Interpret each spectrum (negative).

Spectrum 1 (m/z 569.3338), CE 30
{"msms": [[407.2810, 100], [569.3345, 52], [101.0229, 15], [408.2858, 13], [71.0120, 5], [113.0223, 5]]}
Likely formula C30H50O10 ([M-H]-, ion C30H49O10-). Class: Steroids and steroid derivatives. Estimated probability 0.93. It comes off at 564 s.
Fragment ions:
  71.0120: C3H3O2-
  101.0229: C4H5O3-
  113.0223: C5H5O3-
  407.2810: C24H39O5-

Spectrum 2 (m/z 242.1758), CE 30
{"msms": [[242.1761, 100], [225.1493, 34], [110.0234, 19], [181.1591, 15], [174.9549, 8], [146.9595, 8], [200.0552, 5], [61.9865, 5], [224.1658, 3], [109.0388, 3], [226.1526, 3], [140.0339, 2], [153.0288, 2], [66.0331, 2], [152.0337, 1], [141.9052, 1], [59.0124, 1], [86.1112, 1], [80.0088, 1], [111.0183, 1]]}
Composition C13H24NO3-; not identified further. Class: Fatty Acyls. Estimated probability 0.98. It comes off at 565 s.
Fragment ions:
  59.0124: C2H3O2-
  66.0331: C4H4N-
  110.0234: C5H4NO2-
  181.1591: C12H21O- (CH3NO2 lost)
  224.1658: C13H22NO2- (H2O lost)
  225.1493: C13H21O3- (NH3 lost)
  242.1761: C13H24NO3- precursor

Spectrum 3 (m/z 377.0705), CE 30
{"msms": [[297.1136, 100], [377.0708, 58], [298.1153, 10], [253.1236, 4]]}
Likely formula C18H18O7S ([M-H]-, ion C18H17O7S-). Estimated probability 0.97. It comes off at 569 s.
Structure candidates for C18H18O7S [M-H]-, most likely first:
  Enterolactone 3''-sulfate, O=C1OCC(Cc2cccc(OS(=O)(=O)O)c2)C1Cc1cccc(O)c1: 0.39
  Enterolactone 3'-sulfate, O=C1OCC(Cc2cccc(O)c2)C1Cc1cccc(OS(=O)(=O)O)c1: 0.33
  other: 0.28
Fragment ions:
  253.1236: C17H17O2-
  297.1136: C18H17O4- (SO3 lost)

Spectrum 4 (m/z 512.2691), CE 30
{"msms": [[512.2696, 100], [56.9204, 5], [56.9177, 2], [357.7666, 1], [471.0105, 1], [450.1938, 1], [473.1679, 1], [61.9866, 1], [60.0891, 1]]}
No confident match or formula. It comes off at 582 s.

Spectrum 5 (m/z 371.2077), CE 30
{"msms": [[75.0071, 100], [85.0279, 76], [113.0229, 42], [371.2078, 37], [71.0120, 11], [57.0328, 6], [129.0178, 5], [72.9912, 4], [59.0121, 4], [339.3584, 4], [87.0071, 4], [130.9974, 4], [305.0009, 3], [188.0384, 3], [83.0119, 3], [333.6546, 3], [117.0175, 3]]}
Likely formula C19H32O7 ([M-H]-, ion C19H31O7-). Estimated probability 0.97. It comes off at 645 s.
Fragment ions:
  57.0328: C3H5O-
  71.0120: C3H3O2-
  75.0071: C2H3O3-
  85.0279: C4H5O2-
  113.0229: C5H5O3-
  129.0178: C5H5O4-
  371.2078: C19H31O7- precursor

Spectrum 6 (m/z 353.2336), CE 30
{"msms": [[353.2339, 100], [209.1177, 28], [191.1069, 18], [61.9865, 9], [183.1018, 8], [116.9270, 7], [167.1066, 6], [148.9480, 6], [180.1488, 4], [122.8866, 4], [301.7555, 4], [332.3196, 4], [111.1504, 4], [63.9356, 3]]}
No confident match or formula. It comes off at 648 s.

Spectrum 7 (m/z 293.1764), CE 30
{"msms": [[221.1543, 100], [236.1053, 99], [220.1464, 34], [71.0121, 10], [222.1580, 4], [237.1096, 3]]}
Likely formula C17H26O4 ([M-H]-, ion C17H25O4-). Estimated probability 0.99. It comes off at 666 s.
Structure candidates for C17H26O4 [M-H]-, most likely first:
  CC(C)(C)C1=CC(O)(CCC(=O)O)C=C(C(C)(C)C)C1=O: 0.37
  CCOC(=O)C1=CC(O)(C(C)(C)C)C(=O)C(C(C)(C)C)=C1: 0.04
  (3,5-ditert-butyl-4-hydroxyphenyl) 3-hydroxypropanoate, CC(C)(C)c1cc(OC(=O)CCO)cc(C(C)(C)C)c1O: 0.04
  other: 0.55
Fragment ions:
  71.0121: C3H3O2-
  221.1543: C14H21O2- (C3H4O2 lost)

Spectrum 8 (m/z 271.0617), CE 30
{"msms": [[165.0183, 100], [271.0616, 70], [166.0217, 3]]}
No confident match or formula. It comes off at 670 s.

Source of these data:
Organism: Mus musculus
Mass spectrometer: Thermo Q Exactive Orbitrap
Study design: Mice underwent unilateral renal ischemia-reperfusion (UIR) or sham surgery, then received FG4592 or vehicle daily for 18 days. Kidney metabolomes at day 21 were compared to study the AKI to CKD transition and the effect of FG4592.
This injection: strain: C57BL/6; material: kidney; time: day 21 after surgery; treatment: unilateral ischemia-reperfusion (UIR); method: negative mode
Data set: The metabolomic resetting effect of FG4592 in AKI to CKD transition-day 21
